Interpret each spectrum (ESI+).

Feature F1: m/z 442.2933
85.029:12 = C4H5O2+
95.086:6 = C7H11+
107.050:100 = C7H7O+
121.101:4 = C9H13+
135.117:5 = C10H15+
163.112:42 = C11H15O+
165.091:16 = C10H13O2+
166.095:9
191.107:31 = C12H15O2+
219.174:9 = C15H23O+
229.085:26
247.169:14
285.148:47 = C18H21O3+
369.205:9
Likely formula C27H36O4 ([M+NH4]+, ion C27H40NO4+). RT 631 s.

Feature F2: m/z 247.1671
97.077:17 = C5H9N2+
109.076:19 = C6H9N2+
112.088:24 = C5H10N3+
122.071:21 = C6H8N3+
124.087:100 = C6H10N3+
136.087:23 = C7H10N3+
150.103:17 = C8H12N3+
151.098:17 = C7H11N4+
163.099:18 = C8H11N4+
189.114:27 = C10H13N4+
204.125:22 = C10H14N5+
205.120:52 = C9H13N6+
230.141:24 = C12H16N5+
247.167:77 = C12H19N6+ (precursor)
Composition C12H19N6+; not identified further. Another ion of the same compound would help confirm this. RT 665 s.

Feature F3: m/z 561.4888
79.055:22 = C6H7+
81.071:90 = C6H9+
83.086:32 = C6H11+
93.070:38 = C7H9+
95.086:100 = C7H11+
107.086:20 = C8H11+
109.102:57 = C8H13+
121.102:42 = C9H13+
123.118:32 = C9H15+
135.117:28 = C10H15+
147.117:21 = C11H15+
149.133:22 = C11H17+
195.139:21 = C12H19O2+
263.237:42 = C18H31O+
Composition C36H65O4+; not identified further. Class: Fatty Acyls. RT 683 s.

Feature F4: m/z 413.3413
81.071:6 = C6H9+
83.086:8 = C6H11+
95.086:9 = C7H11+
97.102:6 = C7H13+
149.097:9 = C10H13O+
151.076:100 = C9H11O2+
165.091:29 = C10H13O2+
177.091:19 = C11H13O2+
189.091:9 = C12H13O2+
191.107:34 = C12H15O2+
203.107:6 = C13H15O2+
205.123:28 = C13H17O2+
219.139:7 = C14H19O2+
413.342:48 = C28H45O2+ (precursor)
Composition C28H45O2+; not identified further. Class: Prenol lipids. RT 645 s.

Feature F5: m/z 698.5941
81.071:24 = C6H9+
83.087:12 = C6H11+
93.071:14 = C7H9+
95.086:27 = C7H11+
109.102:26 = C8H13+
121.102:17 = C9H13+
135.117:13 = C10H15+
245.227:13 = C18H29+
263.239:11 = C18H31O+
335.259:17 = C21H35O3+
337.274:94 = C21H37O3+
339.291:21 = C21H39O3+
599.504:89 = C39H67O4+
617.514:100 = C39H69O5+
Best ion formula, uncertain: C41H80NO7+. RT 658 s.

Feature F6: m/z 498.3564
81.071:5 = C6H9+
107.050:100 = C7H7O+
163.112:67 = C11H15O+
191.106:24 = C12H15O2+
218.154:49 = C14H20NO+
219.174:34 = C15H23O+
229.086:26 = C14H13O3+
247.170:52 = C16H23O2+
283.123:4
285.149:68 = C18H21O3+
341.212:15 = C22H29O3+
369.206:15 = C23H29O4+
425.266:6
483.367:20
Composition C31H48NO4+; not identified further. RT 648 s.

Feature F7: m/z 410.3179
81.071:28 = C6H9+
95.086:21 = C7H11+
107.086:12 = C8H11+
109.102:18 = C8H13+
121.102:14 = C9H13+
135.117:12 = C10H15+
150.068:20 = C9H10O2+•
151.076:100 = C9H11O2+
152.084:11 = C9H12O2+•
189.091:41 = C12H13O2+
191.107:43 = C12H15O2+
203.107:13 = C13H15O2+
206.130:14 = C13H18O2+•
410.318:40 = C28H42O2+ (precursor)
Precursor ion composition C28H42O2+; no structure assigned. RT 661 s.

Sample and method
Mass spectrometer: Q Exactive
Study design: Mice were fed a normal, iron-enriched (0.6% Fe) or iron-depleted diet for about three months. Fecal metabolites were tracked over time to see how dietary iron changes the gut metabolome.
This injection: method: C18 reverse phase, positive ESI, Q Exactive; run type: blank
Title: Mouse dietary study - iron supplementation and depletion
